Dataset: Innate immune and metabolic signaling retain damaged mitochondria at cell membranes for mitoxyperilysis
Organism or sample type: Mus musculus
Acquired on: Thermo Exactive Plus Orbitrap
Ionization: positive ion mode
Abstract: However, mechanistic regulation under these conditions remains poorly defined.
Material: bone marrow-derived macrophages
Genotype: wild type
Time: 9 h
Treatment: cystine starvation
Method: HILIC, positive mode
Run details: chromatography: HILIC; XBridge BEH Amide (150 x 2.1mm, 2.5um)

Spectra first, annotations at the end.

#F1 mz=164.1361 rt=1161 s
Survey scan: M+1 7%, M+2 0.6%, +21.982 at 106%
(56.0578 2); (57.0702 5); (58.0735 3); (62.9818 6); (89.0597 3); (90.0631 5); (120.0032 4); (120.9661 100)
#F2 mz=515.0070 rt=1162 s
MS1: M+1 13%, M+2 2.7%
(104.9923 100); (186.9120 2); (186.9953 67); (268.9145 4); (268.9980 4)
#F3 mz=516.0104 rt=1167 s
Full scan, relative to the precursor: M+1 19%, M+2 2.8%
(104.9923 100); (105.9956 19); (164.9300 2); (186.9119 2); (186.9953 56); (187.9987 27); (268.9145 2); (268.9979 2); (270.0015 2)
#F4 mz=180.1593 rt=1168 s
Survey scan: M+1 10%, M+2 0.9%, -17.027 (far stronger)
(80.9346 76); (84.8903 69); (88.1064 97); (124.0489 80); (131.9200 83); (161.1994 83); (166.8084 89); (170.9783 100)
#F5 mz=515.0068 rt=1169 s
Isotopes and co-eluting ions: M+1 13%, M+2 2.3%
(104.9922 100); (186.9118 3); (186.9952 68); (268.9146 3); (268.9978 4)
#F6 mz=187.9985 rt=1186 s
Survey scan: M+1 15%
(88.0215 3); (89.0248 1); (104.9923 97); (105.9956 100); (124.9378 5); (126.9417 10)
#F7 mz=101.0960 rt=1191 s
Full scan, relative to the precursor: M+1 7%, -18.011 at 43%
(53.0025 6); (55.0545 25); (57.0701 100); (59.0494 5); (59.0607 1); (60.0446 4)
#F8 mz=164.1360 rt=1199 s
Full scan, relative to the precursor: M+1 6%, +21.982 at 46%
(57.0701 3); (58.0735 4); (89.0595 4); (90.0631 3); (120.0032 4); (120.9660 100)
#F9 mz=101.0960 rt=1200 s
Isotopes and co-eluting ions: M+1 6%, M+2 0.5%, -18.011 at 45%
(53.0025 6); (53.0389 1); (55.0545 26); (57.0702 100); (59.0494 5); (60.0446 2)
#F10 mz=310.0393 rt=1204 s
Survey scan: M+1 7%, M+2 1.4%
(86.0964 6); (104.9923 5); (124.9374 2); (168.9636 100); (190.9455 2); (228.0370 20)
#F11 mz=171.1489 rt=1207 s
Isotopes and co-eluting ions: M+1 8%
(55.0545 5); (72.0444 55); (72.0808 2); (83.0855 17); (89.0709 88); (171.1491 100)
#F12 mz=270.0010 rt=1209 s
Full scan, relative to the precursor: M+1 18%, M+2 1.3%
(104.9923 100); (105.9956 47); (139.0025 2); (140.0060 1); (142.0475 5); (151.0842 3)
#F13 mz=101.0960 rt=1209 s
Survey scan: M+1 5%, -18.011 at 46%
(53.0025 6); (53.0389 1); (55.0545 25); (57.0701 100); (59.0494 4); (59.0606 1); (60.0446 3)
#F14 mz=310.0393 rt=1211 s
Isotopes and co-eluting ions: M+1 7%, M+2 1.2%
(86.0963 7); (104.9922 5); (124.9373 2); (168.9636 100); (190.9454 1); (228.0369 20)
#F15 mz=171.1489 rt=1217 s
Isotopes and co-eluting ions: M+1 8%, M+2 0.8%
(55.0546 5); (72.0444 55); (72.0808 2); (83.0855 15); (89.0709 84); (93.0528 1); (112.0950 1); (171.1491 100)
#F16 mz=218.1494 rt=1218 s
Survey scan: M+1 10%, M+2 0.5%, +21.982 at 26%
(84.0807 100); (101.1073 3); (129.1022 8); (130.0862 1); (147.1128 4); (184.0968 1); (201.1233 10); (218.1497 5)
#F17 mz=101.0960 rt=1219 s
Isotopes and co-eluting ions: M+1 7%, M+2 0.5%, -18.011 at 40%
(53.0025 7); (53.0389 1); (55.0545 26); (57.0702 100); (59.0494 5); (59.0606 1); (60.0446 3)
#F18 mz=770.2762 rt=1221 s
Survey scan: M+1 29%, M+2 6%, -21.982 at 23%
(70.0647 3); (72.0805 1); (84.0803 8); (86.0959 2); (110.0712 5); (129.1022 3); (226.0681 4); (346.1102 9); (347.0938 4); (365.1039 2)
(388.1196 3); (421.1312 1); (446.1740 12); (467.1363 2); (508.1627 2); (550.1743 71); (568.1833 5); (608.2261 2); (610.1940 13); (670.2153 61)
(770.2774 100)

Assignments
F1 (164.1361): No confident match or formula.
F2 (515.0070): Not annotated.
F3 (516.0104): Unassigned.
F4 (180.1593): No confident match or formula.
F5 (515.0068): No confident match or formula.
F6 (187.9985): Unassigned.
F7 (101.0960): C6H13O+; most likely C6H12O as [M+H]+. No structure assigned. Class: Organooxygen compounds.
Ranked candidates: n-Butyl vinyl ether, C=COCCCC as [M+H]+ (16%); 2-Butoxyethanol, CCCCOCCO as [M+H-H2O]+ (4%); 1-ethenoxy-2-methylpropane, C=COCC(C)C as [M+H]+ (4%); 3-methylpentanal, CCC(C)CC=O as [M+H]+ (3%); 3,3-Dimethylbutyraldehyde, CC(C)(C)CC=O as [M+H]+ (3%); something else (70%)
Peak formulas, by exact mass: 55.0545 = C4H7+ loss of C2H6O; 57.0701 = C4H9+ loss of C2H4O; 59.0494 = C3H7O+ loss of C3H6
F8 (164.1360): Unassigned.
F9 (101.0960): C6H13O+; most likely C6H12O as [M+H]+. No structure assigned. Class: Organooxygen compounds. Confidence 0.90.
Ranked candidates: n-Butyl vinyl ether, C=COCCCC as [M+H]+ (16%); 2-Butoxyethanol, CCCCOCCO as [M+H-H2O]+ (4%); 1-ethenoxy-2-methylpropane, C=COCC(C)C as [M+H]+ (4%); 3-methylpentanal, CCC(C)CC=O as [M+H]+ (3%); 3,3-Dimethylbutyraldehyde, CC(C)(C)CC=O as [M+H]+ (3%); something else (70%)
Peak formulas, by exact mass: 55.0545 = C4H7+ loss of C2H6O; 57.0702 = C4H9+ loss of C2H4O; 59.0494 = C3H7O+ loss of C3H6
F10 (310.0393): No annotation.
F11 (171.1489): C9H19N2O+; most likely C9H18N2O as [M+H]+. No structure assigned.
Ranked candidates for C9H18N2O [M+H]+: 3-Cyclohexyl-1,1-dimethylurea, CN(C)C(=O)NC1CCCCC1 (28%); something else (72%)
Peak formulas, by exact mass: 55.0545 = C4H7+; 72.0444 = C3H6NO+ loss of C6H13N; 83.0855 = C6H11+ loss of C3H8N2O; 89.0709 = C3H9N2O+ loss of C6H10; 171.1491 = C9H19N2O+ (precursor)
F12 (270.0010): No confident match or formula.
F13 (101.0960): C6H13O+; most likely C6H12O as [M+H]+. No structure assigned. Class: Organooxygen compounds. Confidence 0.91.
Ranked candidates: n-Butyl vinyl ether, C=COCCCC as [M+H]+ (16%); 2-Butoxyethanol, CCCCOCCO as [M+H-H2O]+ (4%); 1-ethenoxy-2-methylpropane, C=COCC(C)C as [M+H]+ (4%); 3-methylpentanal, CCC(C)CC=O as [M+H]+ (3%); 3,3-Dimethylbutyraldehyde, CC(C)(C)CC=O as [M+H]+ (3%); something else (70%)
Peak formulas, by exact mass: 55.0545 = C4H7+ loss of C2H6O; 57.0701 = C4H9+ loss of C2H4O; 59.0494 = C3H7O+ loss of C3H6
F14 (310.0393): Unassigned.
F15 (171.1489): C9H19N2O+; most likely C9H18N2O as [M+H]+. No structure assigned.
Ranked candidates for C9H18N2O [M+H]+: 3-Cyclohexyl-1,1-dimethylurea, CN(C)C(=O)NC1CCCCC1 (28%); something else (72%)
Peak formulas, by exact mass: 55.0546 = C4H7+; 72.0444 = C3H6NO+ loss of C6H13N; 83.0855 = C6H11+ loss of C3H8N2O; 89.0709 = C3H9N2O+ loss of C6H10; 171.1491 = C9H19N2O+ (precursor)
F16 (218.1494): Composition C9H20N3O3+; not identified further. Class: Carboxylic acids and derivatives.
Peak formulas, by exact mass: 84.0807 = C5H10N+; 129.1022 = C6H13N2O+ loss of C3H7NO2; 147.1128 = C6H15N2O2+ loss of C3H5NO; 201.1233 = C9H17N2O3+ loss of NH3; 218.1497 = C9H20N3O3+ (precursor)
F17 (101.0960): C6H13O+; most likely C6H12O as [M+H]+. No structure assigned. Class: Organooxygen compounds. Confidence 0.91.
Ranked candidates: n-Butyl vinyl ether, C=COCCCC as [M+H]+ (16%); 2-Butoxyethanol, CCCCOCCO as [M+H-H2O]+ (4%); 1-ethenoxy-2-methylpropane, C=COCC(C)C as [M+H]+ (4%); 3-methylpentanal, CCC(C)CC=O as [M+H]+ (3%); 3,3-Dimethylbutyraldehyde, CC(C)(C)CC=O as [M+H]+ (3%); something else (70%)
Peak formulas, by exact mass: 55.0545 = C4H7+ loss of C2H6O; 57.0702 = C4H9+ loss of C2H4O; 59.0494 = C3H7O+ loss of C3H6
F18 (770.2762): C28H49N3NaO20+; most likely C28H49N3O20 as [M+Na]+. No structure assigned. Class: Organooxygen compounds. Confidence 0.75.
Peak formulas, by exact mass: 70.0647 = C4H8N+; 84.0803 = C5H10N+; 110.0712 = C5H8N3+; 226.0681 = C8H13NNaO5+; 446.1740 = C16H29N3NaO10+; 670.2153 = C24H41NNaO19+; 770.2774 = C28H49N3NaO20+ (precursor)
